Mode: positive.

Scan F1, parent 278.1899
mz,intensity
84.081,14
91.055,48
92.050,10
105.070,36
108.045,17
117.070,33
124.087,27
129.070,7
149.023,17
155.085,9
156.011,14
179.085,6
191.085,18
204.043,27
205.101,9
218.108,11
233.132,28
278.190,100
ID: Ion formula C20H24N+; adduct and structure open. Class: Dibenzocycloheptenes. Confidence 1.00. Observed at 46 s.
Peak assignments: m/z 278.190 precursor; m/z 233.132 C18H17+ loss of C2H7N; m/z 218.108 C17H14+•; m/z 205.101 C16H13+ loss of C4H11N; m/z 191.085 C15H11+ loss of C5H13N; m/z 179.085 C14H11+ loss of C6H13N; m/z 155.085 C12H11+ loss of C8H13N; m/z 129.070 C10H9+ loss of C10H15N; m/z 117.070 C9H9+ loss of C11H15N; m/z 105.070 C8H9+ loss of C12H15N; m/z 92.050 C6H6N+ loss of C14H18; m/z 91.055 C7H7+ loss of C13H17N; m/z 84.081 C5H10N+ loss of C15H14

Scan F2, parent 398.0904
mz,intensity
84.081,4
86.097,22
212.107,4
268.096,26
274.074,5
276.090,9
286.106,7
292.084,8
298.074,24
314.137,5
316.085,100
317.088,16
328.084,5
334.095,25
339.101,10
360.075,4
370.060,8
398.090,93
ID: Formula only (level 4): ion C17H20NO8S+; adduct uncertain. Observed at 47 s.
Peak assignments: m/z 398.090 precursor; m/z 370.060 C15H16NO8S+ loss of C2H4; m/z 328.084 C14H18NO6S+ loss of C3H2O2; m/z 316.085 C13H18NO6S+ loss of C4H2O2; m/z 298.074 C13H16NO5S+ loss of C4H4O3; m/z 286.106 C16H16NO4+ loss of CH4O4S; m/z 274.074 C11H16NO5S+ loss of C6H4O3; m/z 268.096 C16H14NO3+ loss of CH6O5S; m/z 212.107 C14H14NO+ loss of C3H6O7S; m/z 86.097 C5H12N+; m/z 84.081 C5H10N+

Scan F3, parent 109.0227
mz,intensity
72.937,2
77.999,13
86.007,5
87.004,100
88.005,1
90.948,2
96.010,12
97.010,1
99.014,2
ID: Not annotated. Observed at 51 s.

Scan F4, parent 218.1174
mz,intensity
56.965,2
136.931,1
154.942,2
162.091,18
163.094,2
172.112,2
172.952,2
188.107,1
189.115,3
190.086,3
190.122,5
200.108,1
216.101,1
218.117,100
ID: C13H16NO2+; most likely C13H15NO2 as [M+H]+. No structure assigned. Confidence 0.98. Observed at 54 s.
Ranked candidates for C13H15NO2 [M+H]+: O=Cc1cc2c3c(c1O)CCCN3CCC2 24%; O=CC1CCN2CCCc3c(O)ccc1c32 4%; none of these 72%
Peak assignments: m/z 218.117 precursor; m/z 200.108 C13H14NO+ loss of H2O; m/z 190.122 C12H16NO+ loss of CO; m/z 190.086 C11H12NO2+ loss of C2H4; m/z 189.115 C12H15NO+•; m/z 188.107 C12H14NO+ loss of CH2O; m/z 172.112 C12H14N+ loss of CH2O2; m/z 162.091 C10H12NO+ loss of C3H4O

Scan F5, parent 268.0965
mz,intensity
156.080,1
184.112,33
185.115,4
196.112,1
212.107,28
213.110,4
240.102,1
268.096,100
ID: Ion formula C16H14NO3+; adduct and structure open. Class: Coumarins and derivatives. May be an in-source fragment. Confidence 0.99. Observed at 55 s.
Peak assignments: m/z 268.096 precursor; m/z 212.107 C14H14NO+ loss of C2O2; m/z 184.112 C13H14N+ loss of C3O3

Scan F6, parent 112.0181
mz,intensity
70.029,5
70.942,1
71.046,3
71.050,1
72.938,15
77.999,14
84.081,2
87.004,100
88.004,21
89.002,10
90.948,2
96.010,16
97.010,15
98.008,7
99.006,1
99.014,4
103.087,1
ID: Unassigned. Observed at 58 s.

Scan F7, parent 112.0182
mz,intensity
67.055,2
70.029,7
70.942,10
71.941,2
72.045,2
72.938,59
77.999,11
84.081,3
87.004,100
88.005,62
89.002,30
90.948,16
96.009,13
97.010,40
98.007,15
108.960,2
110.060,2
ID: Unassigned. Observed at 70 s.

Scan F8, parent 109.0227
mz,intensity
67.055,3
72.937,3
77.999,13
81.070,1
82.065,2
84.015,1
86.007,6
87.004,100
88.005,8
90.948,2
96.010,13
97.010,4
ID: No annotation. Observed at 74 s.

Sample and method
MS platform: Q Exactive Plus
Study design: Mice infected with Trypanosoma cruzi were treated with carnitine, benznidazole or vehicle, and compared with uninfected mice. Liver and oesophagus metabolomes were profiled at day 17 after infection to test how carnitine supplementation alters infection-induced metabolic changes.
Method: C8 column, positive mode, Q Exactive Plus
Run type: pooled QC
Project: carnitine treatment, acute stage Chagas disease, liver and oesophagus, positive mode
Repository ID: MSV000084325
